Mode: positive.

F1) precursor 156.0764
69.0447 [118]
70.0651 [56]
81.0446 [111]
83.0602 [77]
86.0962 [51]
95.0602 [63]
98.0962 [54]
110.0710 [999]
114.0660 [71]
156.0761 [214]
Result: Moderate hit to histidine, NC(Cc1c[nH]cn1)C(=O)O; C6H9N3O2 as [M+H]+. The formula is firmer than the structure. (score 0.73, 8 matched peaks). Observed at 4.8 min.

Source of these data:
Organism or sample type: Mus musculus
Acquired on: Q Exactive
Preparation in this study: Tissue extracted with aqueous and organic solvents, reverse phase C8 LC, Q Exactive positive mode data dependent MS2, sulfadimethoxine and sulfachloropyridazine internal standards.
Run details: health: Chagas disease; method: C8 reverse phase, positive mode, Q Exactive ddMS2; distance from anus: 50 cm; material: small intestine tissue; setting: duodenum; treatment: Trypanosoma cruzi infection; time: 12 days post infection
Project: Mice GIMap Small-Intestine Positive
